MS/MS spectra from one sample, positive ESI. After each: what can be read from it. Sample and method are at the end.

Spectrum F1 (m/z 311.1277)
{"mz": [107.049,135.044,151.039,189.090,195.080,203.070,223.075,223.112,235.111,237.127,239.070,245.096,247.112,251.070,251.106,263.107,264.078,265.123,275.106,281.117,293.117,311.128], "rel": [102,97,481,83,131,66,121,62,47,201,241,84,177,119,50,479,88,346,265,999,972,864], "annotation": ["C7H7O+","C8H7O2+ (C11H12O2 lost)","C8H7O3+ (C11H12O lost)","C12H13O2+ (C7H6O2 lost)","C14H11O+ (C5H8O3 lost)","C12H11O3+ (C7H8O lost)","C15H11O2+ (C4H8O2 lost)","C16H15O+ (C3H4O3 lost)","C17H15O+ (C2H4O3 lost)","C17H17O+ (C2H2O3 lost)","C15H11O3+ (C4H8O lost)","C18H13O+ (CH6O3 lost)","C18H15O+ (CH2O2 + H2O lost)","C16H11O3+ (C3H8O lost)","C17H15O2+ (C2H4O2 lost)","C18H15O2+ (CH4O2 lost)","","C18H17O2+ (CH2O2 lost)","C19H15O2+ (2 H2O lost)","C18H17O3+ (CH2O lost)","C19H17O3+ (H2O lost)","C19H19O4+ precursor"]}
Annotation: Level 2: 1,7,8-trihydroxy-3-methyl-2,3,4,7-tetrahydro-1H-benzo[a]anthracen-12-one | C19H18O4 | [M+H]+ | CC1Cc2ccc3c(c2C(O)C1)C(=O)c1cccc(O)c1C3O. It comes off at 6.3 min.

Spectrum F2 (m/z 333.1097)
{"mz": [113.058,260.047,263.875,273.092,302.092,303.099,310.017,315.099,323.996,328.027,333.110], "rel": [28,32,29,33,72,518,79,223,59,112,999], "annotation": ["C4H10NaO2+","","","C19H13O2+ (H5NaO2 lost)","C18H15NaO3+•","C18H16NaO3+ (CH2O lost)","","C19H16NaO3+ (H2O lost)","","","C19H18NaO4+ precursor"]}
Annotation: Likely formula C19H18O4 ([M+Na]+, ion C19H18NaO4+). Class: Phenanthrenes and derivatives. It comes off at 6.4 min.
Candidates for C19H18O4 [M+Na]+, with the chance of each: CC1Cc2ccc3c(c2C(O)C1)C(=O)c1cccc(O)c1C3O (17%) | other (83%)

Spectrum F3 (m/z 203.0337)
{"mz": [131.049,144.065,147.044,159.044,175.039,203.034], "rel": [52,8,166,42,109,999], "annotation": ["C9H7O+ (C2O3 lost)","","C9H7O2+ (C2O2 lost)","C10H7O2+ (CO2 lost)","C10H7O3+ (CO lost)","C11H7O4+ precursor"]}
Annotation: Likely formula C11H6O4 ([M+H]+, ion C11H7O4+). It comes off at 6.4 min.
Candidates for C11H6O4 [M+H]+, with the chance of each: Bergaptol, O=c1ccc2c(O)c3ccoc3cc2o1 (10%) | Isobergaptol, O=c1ccc2c(O)cc3occc3c2o1 (9%) | O=c1ccc2cc3c(cc2o1)OC1OC31 (7%) | Heratomol, O=c1ccc2cc(O)c3occc3c2o1 (3%) | other (71%)

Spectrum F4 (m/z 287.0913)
{"mz": [57.070,65.039,67.055,85.065,175.039,203.034], "rel": [31,42,304,235,38,999], "annotation": ["","C5H5+","C5H7+","C5H9O+","","C11H7O4+ (C5H8O lost)"]}
Annotation: Likely formula C16H14O5 ([M+H]+, ion C16H15O5+). It comes off at 6.4 min.
Candidates, with the chance of each: Heraclenin, CC1(C)OC1COc1c2occc2cc2ccc(=O)oc12 as [M+H]+ (27%) | HY-N3480, C=C(C)C(O)COc1c2occc2cc2ccc(=O)oc12 as [M+H]+ (7%) | Heraclenol, CC(C)(O)C(O)COc1c2occc2cc2ccc(=O)oc12 as [M+H-H2O]+ (5%) | other (61%)

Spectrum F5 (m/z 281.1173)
{"mz": [225.054,235.111,239.070,245.096,248.083,253.122,263.107,281.117], "rel": [16,21,262,54,19,25,330,999], "annotation": ["C14H9O3+ (C4H8 lost)","C17H15O+ (CH2O2 lost)","C15H11O3+ (C3H6 lost)","C18H13O+ (2 H2O lost)","","C17H17O2+ (CO lost)","C18H15O2+ (H2O lost)","C18H17O3+ precursor"]}
Annotation: The ion is C18H17O3+. It comes off at 6.4 min.

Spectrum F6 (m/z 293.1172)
{"mz": [55.018,107.049,135.044,187.075,195.080,199.075,219.117,223.075,223.111,229.101,232.088,237.128,247.112,251.070,251.106,260.082,264.077,265.122,275.106,276.115,278.094,293.117], "rel": [14,24,29,20,57,16,27,80,14,19,25,165,106,122,15,22,35,211,109,18,22,999], "annotation": ["C3H3O+","C7H7O+ (C12H10O2 lost)","C8H7O2+ (C11H10O lost)","C12H11O2+ (C7H6O lost)","C14H11O+ (C5H6O2 lost)","C13H11O2+ (C6H6O lost)","C17H15+ (C2H2O3 lost)","C15H11O2+ (C4H6O lost)","C16H15O+ (C3H2O2 lost)","C18H13+ (CH2O2 + H2O lost)","C17H12O+•","C17H17O+ (C2O2 lost)","C18H15O+ (CH2O2 lost)","C16H11O3+ (C3H6 lost)","C17H15O2+ (C2H2O lost)","C18H12O2+•","C17H12O3+•","C18H17O2+ (CO lost)","C19H15O2+ (H2O lost)","","C18H14O3+•","C19H17O3+ precursor"]}
Annotation: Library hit: 1,7,8-trihydroxy-3-methyl-2,3,4,7-tetrahydro-1H-benzo[a]anthracen-12-one; C19H18O4; [M+H-H2O]+; C1C(C)Cc2ccc3c(c2C1O)C(=O)c1cccc(O)c1C3O. It comes off at 6.4 min.

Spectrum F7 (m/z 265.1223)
{"mz": [124.097,195.079,208.088,208.951,222.104,223.075,223.112,237.128,247.111,250.135,265.122], "rel": [79,68,80,82,201,152,241,133,94,182,999], "annotation": ["","","C15H12O+•","","C16H14O+•","C15H11O2+ (C3H6 lost)","C16H15O+ (C2H2O lost)","C17H17O+ (CO lost)","","","C18H17O2+ precursor"]}
Annotation: The ion is C18H17O2+. It comes off at 6.4 min.

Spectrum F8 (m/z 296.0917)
{"mz": [50.895,148.923,236.071,236.166,263.058,264.065,266.042,281.068,290.239,296.092], "rel": [21,27,38,38,362,32,30,282,26,999], "annotation": ["","","C15H10NO2+ (C2H4O2 lost)","","C16H9NO3+•","C16H10NO3+ (CH4O lost)","","C16H11NO4+•","","C17H14NO4+ precursor"]}
Annotation: The ion is C17H14NO4+. It comes off at 6.5 min.

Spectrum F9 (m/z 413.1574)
{"mz": [189.055,227.032,257.081,279.064,311.089,413.157], "rel": [43,304,19,12,137,999], "annotation": ["C11H9O3+","C11H8NaO4+ (C10H18O3 lost)","C15H13O4+ (C6H13NaO3 lost)","","C16H16NaO5+ (C5H10O2 lost)","C21H26NaO7+ precursor"]}
Annotation: Likely formula C21H26O7 ([M+Na]+, ion C21H26NaO7+). Class: Coumarins and derivatives. It comes off at 6.5 min.
Candidates for C21H26O7 [M+Na]+, with the chance of each: C=C(COC(=O)CC(C)C)C(O)C(OC)c1c(OC)ccc2ccc(=O)oc12 (14%) | other (86%)

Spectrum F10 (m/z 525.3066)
{"mz": [59.981,60.009,72.081,86.096,106.012,120.081,121.121,152.071,166.086,172.151,185.165,213.158,219.149,233.165,247.144,261.160,265.154,279.171], "rel": [38,43,704,834,47,999,46,86,171,45,82,52,266,649,167,416,217,79], "annotation": ["","CH2NO2+","C4H10N+","C5H12N+","","C8H10N+","","C8H10NO2+","C9H12NO2+","","C10H21N2O+","","C13H19N2O+","C14H21N2O+","C14H19N2O2+","C15H21N2O2+","C14H21N2O3+","C15H23N2O3+"]}
Annotation: The ion is C29H41N4O5+. It comes off at 6.5 min.

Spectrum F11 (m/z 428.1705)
{"mz": [295.133,297.112,311.128,321.112,323.128,339.123,349.107,364.155,367.118,382.165,392.150,410.160,428.170], "rel": [35,213,174,205,183,849,195,81,136,769,83,999,356], "annotation": ["","C18H17O4+ (C5H9NO3 lost)","C19H19O4+ (C4H7NO3 lost)","C20H17O4+ (C3H9NO3 lost)","C20H19O4+ (C3H7NO3 lost)","C20H19O5+ (C3H7NO2 lost)","C21H17O5+ (C2H9NO2 lost)","C22H22NO4+ (CH2O2 + H2O lost)","C21H19O6+ (C2H7NO lost)","C22H24NO5+ (CH2O2 lost)","C23H22NO5+ (2 H2O lost)","C23H24NO6+ (H2O lost)","C23H26NO7+ precursor"]}
Annotation: The ion is C23H26NO7+. It comes off at 6.6 min.

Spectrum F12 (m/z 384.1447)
{"mz": [255.067,256.150,282.076,310.070,311.128,321.112,324.085,338.139,339.123,349.107,366.134,367.117,384.146], "rel": [57,41,57,86,450,113,61,737,999,194,908,114,190], "annotation": ["","","C16H12NO4+ (C5H10O2 lost)","C17H12NO5+ (C4H10O lost)","C19H19O4+ (C2H3NO2 lost)","C20H17O4+ (CH5NO2 lost)","","C20H20NO4+ (CH2O2 lost)","C20H19O5+ (CH3NO lost)","C21H17O5+ (H2O + NH3 lost)","C21H20NO5+ (H2O lost)","C21H19O6+ (NH3 lost)","C21H22NO6+ precursor"]}
Annotation: The ion is C21H22NO6+. It comes off at 6.7 min.

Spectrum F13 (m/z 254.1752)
{"mz": [60.045,79.054,81.070,88.040,93.070,95.049,95.086,107.049,107.086,109.101,117.070,128.071,135.117,149.133,152.143,159.117,163.112,177.127,194.154,212.164,236.165,254.177], "rel": [77,76,69,44,106,61,121,53,76,38,39,56,283,113,438,69,75,999,276,153,201,159], "annotation": ["C2H6NO+ (C12H18O2 lost)","C6H7+ (C8H17NO3 lost)","C6H9+ (C8H15NO3 lost)","C3H6NO2+ (C11H18O lost)","C7H9+ (C7H15NO3 lost)","C6H7O+ (C8H17NO2 lost)","C7H11+ (C7H13NO3 lost)","C7H7O+ (C7H17NO2 lost)","C8H11+ (C6H13NO3 lost)","C8H13+ (C6H11NO3 lost)","C9H9+ (C5H15NO3 lost)","C6H10NO2+ (C8H14O lost)","C10H15+ (C4H9NO3 lost)","C11H17+ (C3H7NO3 lost)","C10H18N+ (C4H6O3 lost)","C12H15+ (C2H9NO3 lost)","C11H15O+ (C3H9NO2 lost)","C12H17O+ (C2H7NO2 lost)","C12H20NO+ (C2H4O2 lost)","C12H22NO2+ (C2H2O lost)","C14H22NO2+ (H2O lost)","C14H24NO3+ precursor"]}
Annotation: Level 3: related to the [M+H]+ ion of 3-acetamidoundeca-5,7-dienoic acid, CCCC=CC=CCC(CC(=O)O)NC(C)=O, with +CH2 (+14.0157 Da). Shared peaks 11, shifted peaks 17. Formula C14H23NO3, [M+H]+. Probably one more CH2 (methylated form or homolog); the site is not known. The scaffold is a hypothesis. It comes off at 6.8 min.

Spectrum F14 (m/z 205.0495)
{"mz": [51.014,56.965,84.960,91.054,93.070,113.963,121.065,131.049,131.974,134.036,149.060,162.031,163.039,168.000,177.055,190.026,205.050], "rel": [11,17,40,32,21,22,159,29,27,28,17,117,54,14,207,156,999], "annotation": ["","","","C7H7+ (C4H2O4 lost)","","","C8H9O+ (C3O3 lost)","C9H7O+ (C2H2O3 lost)","","C8H6O2+•","C9H9O2+ (C2O2 lost)","C9H6O3+•","C9H7O3+ (C2H2O lost)","","C10H9O3+ (CO lost)","C10H6O4+•","C11H9O4+ precursor"]}
Annotation: The ion is C11H9O4+. It comes off at 6.9 min.

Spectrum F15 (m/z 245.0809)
{"mz": [70.888,84.960,112.907,124.982,150.897,189.055,189.091,217.086,241.292,245.081], "rel": [55,55,53,55,53,67,117,999,61,310], "annotation": ["","","","","","C11H9O3+ (C3H4O lost)","C12H13O2+ (C2O2 lost)","C13H13O3+ (CO lost)","","C14H13O4+ precursor"]}
Annotation: The ion is C14H13O4+. It comes off at 6.9 min.
Candidates for C14H12O4 [M+H]+, with the chance of each: 2-acetyl-5,6-di(ethylidene)-1-benzofuran-4,7-dione, CC=C1C(=O)c2cc(C(C)=O)oc2C(=O)C1=CC (22%) | CC1=c2oc(=O)c3c(C)c(C)c(=O)oc3c2=C1C (4%) | C=Cc1oc2c(O)c(C)c(C=C)c(C=O)c2c1O (4%) | other (70%)

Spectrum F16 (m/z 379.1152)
{"mz": [120.018,185.021,187.073,188.081,213.016,214.024,215.031,251.069,379.115], "rel": [966,42,314,168,74,344,295,31,999], "annotation": ["","","C10H12NaO2+ (C10H8O4 lost)","C10H13NaO2+•","C10H6NaO4+ (C10H14O2 lost)","C10H7NaO4+•","C10H8NaO4+ (C10H12O2 lost)","","C20H20NaO6+ precursor"]}
Annotation: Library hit: 8-methoxy-7-[(E)-3-methyl-4-(4-methyl-5-oxo-2H-furan-2-yl)but-2-enoxy]chromen-2-one; C20H20O6; [M+Na]+; COc1c(OCC=C(C)CC2C=C(C)C(=O)O2)ccc2ccc(=O)oc12. It comes off at 6.9 min.

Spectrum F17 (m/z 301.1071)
{"mz": [137.060,177.055,189.091,217.086,245.081,301.107], "rel": [67,52,43,999,316,342], "annotation": ["","C10H9O3+ (C7H8O2 lost)","C12H13O2+ (C5H4O3 lost)","C13H13O3+ (C4H4O2 lost)","C14H13O4+ (C3H4O lost)","C17H17O5+ precursor"]}
Annotation: [M+H]+ of C17H16O5. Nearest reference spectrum 3,9-dihydroxy-1,4,7,10-tetramethylbenzo[b][1,4]benzodioxepin-6-one, Cc1cc(O)c(C)c2c1Oc1c(C)c(O)cc(C)c1C(=O)O2; the fit is partial, so an isomer is as likely. It comes off at 6.9 min.

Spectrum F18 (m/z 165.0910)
{"mz": [67.055,79.054,81.070,91.054,93.070,95.086,97.028,109.101,117.070,119.086,129.070,137.096,147.080,165.091], "rel": [152,32,53,715,44,88,108,339,135,679,76,36,999,61], "annotation": ["C5H7+ (C5H6O2 lost)","","C6H9+ (C4H4O2 lost)","C7H7+ (C3H6O2 lost)","C7H9+ (C3H4O2 lost)","C7H11+ (C3H2O2 lost)","C5H5O2+ (C5H8 lost)","C8H13+ (C2O2 lost)","C9H9+ (CH4O2 lost)","C9H11+ (CH2O2 lost)","C10H9+ (2 H2O lost)","","C10H11O+ (H2O lost)","C10H13O2+ precursor"]}
Annotation: The ion is C10H13O2+. It comes off at 7.0 min.

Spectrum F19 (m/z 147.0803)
{"mz": [79.054,91.054,93.070,103.054,104.062,105.070,117.070,119.086,123.964,124.015,129.070,132.057,142.025,147.080], "rel": [62,999,41,41,34,161,313,710,84,430,89,35,50,508], "annotation": ["C6H7+ (C4H4O lost)","C7H7+ (C3H4O lost)","C7H9+ (C3H2O lost)","C8H7+ (C2H4O lost)","","C8H9+ (C2H2O lost)","C9H9+ (CH2O lost)","C9H11+ (CO lost)","","","C10H9+ (H2O lost)","","","C10H11O+ precursor"]}
Annotation: The ion is C10H11O+. May be an in-source fragment. May be an in-source fragment of F18. It comes off at 7.0 min.

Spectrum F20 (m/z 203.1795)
{"mz": [55.055,57.070,67.054,69.070,81.070,83.086,91.054,93.070,95.086,105.070,107.086,109.101,119.086,121.101,123.117,133.101,135.117,147.117,159.117,161.133,175.148,203.180], "rel": [28,31,28,67,184,29,37,50,265,482,102,229,305,140,69,409,32,554,24,206,125,999], "annotation": ["C4H7+ (C11H16 lost)","C4H9+ (C11H14 lost)","C5H7+ (C10H16 lost)","C5H9+ (C10H14 lost)","C6H9+ (C9H14 lost)","C6H11+ (C9H12 lost)","C7H7+ (C8H16 lost)","C7H9+ (C8H14 lost)","C7H11+ (C8H12 lost)","C8H9+ (C7H14 lost)","C8H11+ (C7H12 lost)","C8H13+ (C7H10 lost)","C9H11+ (C6H12 lost)","C9H13+ (C6H10 lost)","C9H15+ (C6H8 lost)","C10H13+ (C5H10 lost)","C10H15+ (C5H8 lost)","C11H15+ (C4H8 lost)","C12H15+ (C3H8 lost)","C12H17+ (C3H6 lost)","C13H19+ (C2H4 lost)","C15H23+ precursor"]}
Annotation: The ion is C15H23+. It comes off at 7.0 min.

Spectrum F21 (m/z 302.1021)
{"mz": [217.086,218.090,241.074,246.085,258.076,269.068,272.055,287.079,302.102], "rel": [12,33,11,11,18,150,302,132,999], "annotation": ["","","","","C14H12NO4+ (C2H4O lost)","C15H11NO4+•","C14H10NO5+ (C2H6 lost)","C15H13NO5+•","C16H16NO5+ precursor"]}
Annotation: Likely formula C16H15NO5 ([M+H]+, ion C16H16NO5+). It comes off at 7.0 min.
Candidates for C16H15NO5 [M+H]+, with the chance of each: Citrusinine I, COc1cc(O)c2c(=O)c3cccc(O)c3n(C)c2c1OC (35%) | Citpressine I, COc1cc(O)c2c(=O)c3ccc(O)c(OC)c3n(C)c2c1 (6%) | other (59%)

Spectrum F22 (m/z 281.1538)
{"mz": [179.085,193.101,196.088,197.096,210.103,211.112,221.096,224.083,238.099,239.107,253.158,266.131,281.154], "rel": [45,105,73,66,56,999,70,88,140,695,123,85,823], "annotation": ["C14H11+ (C5H10O2 lost)","C15H13+ (C4H8O2 lost)","","C14H13O+ (C5H8O lost)","","C15H15O+ (C4H6O lost)","C16H13O+ (C3H8O lost)","","C16H14O2+•","C16H15O2+ (C3H6 lost)","C18H21O+ (CO lost)","","C19H21O2+ precursor"]}
Annotation: The ion is C19H21O2+. It comes off at 7.0 min.

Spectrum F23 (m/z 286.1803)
{"mz": [91.054,105.070,117.070,129.070,145.101,155.086,167.085,205.102,233.132,251.144,286.178], "rel": [493,43,91,999,38,91,48,30,723,56,31], "annotation": ["C7H7+ (C11H17NO2 lost)","C8H9+ (C10H15NO2 lost)","C9H9+ (C9H15NO2 lost)","C10H9+ (C8H15NO2 lost)","","C12H11+ (C6H13NO2 lost)","C13H11+ (C5H13NO2 lost)","","C18H17+ (2 H2O + NH3 lost)","C18H19O+ (H2O + NH3 lost)","C18H24NO2+ precursor"]}
Annotation: The ion is C18H24NO2+. It comes off at 7.1 min.
Candidates for C18H20O2 [M+NH4]+, with the chance of each: 3,6-diphenylcyclohexane-1,2-diol, OC1C(c2ccccc2)CCC(c2ccccc2)C1O (19%) | other (81%)

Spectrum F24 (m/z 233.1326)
{"mz": [91.054,105.070,117.070,129.070,155.085,167.086,191.086,205.101,233.133], "rel": [999,57,75,712,176,39,31,63,471], "annotation": ["C7H7+ (C11H10 lost)","C8H9+ (C10H8 lost)","C9H9+ (C9H8 lost)","C10H9+ (C8H8 lost)","C12H11+ (C6H6 lost)","","","C16H13+ (C2H4 lost)","C18H17+ precursor"]}
Annotation: The ion is C18H17+. It comes off at 7.1 min.

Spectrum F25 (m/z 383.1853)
{"mz": [211.112,225.090,239.107,253.122,253.158,267.137,281.153,309.149,323.163,341.175], "rel": [310,48,597,47,87,74,999,63,112,685], "annotation": ["C15H15O+ (C8H12O4 lost)","C15H13O2+ (C8H14O3 lost)","C16H15O2+ (C7H12O3 lost)","C17H17O2+ (C6H10O3 lost)","C18H21O+ (C5H6O4 lost)","C18H19O2+ (C5H8O3 lost)","C19H21O2+ (C4H6O3 lost)","C20H21O3+ (C3H6O2 lost)","C21H23O3+ (C2H4O2 lost)","C21H25O4+ (C2H2O lost)"]}
Annotation: The ion is C23H27O5+. Class: Prenol lipids. It comes off at 7.1 min.
Candidates for C23H30O7 [M+H-2H2O]+, with the chance of each: COC(=O)C1(C)CCC(=O)C2(C)c3c(O)cc(C(C)C)cc3C(O)C(OC(C)=O)C12 (27%) | other (73%)

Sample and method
MS platform: Q Exactive
Preparation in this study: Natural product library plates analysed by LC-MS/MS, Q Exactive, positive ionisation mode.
This injection: material: natural product library plate; method: Q Exactive, positive mode
Data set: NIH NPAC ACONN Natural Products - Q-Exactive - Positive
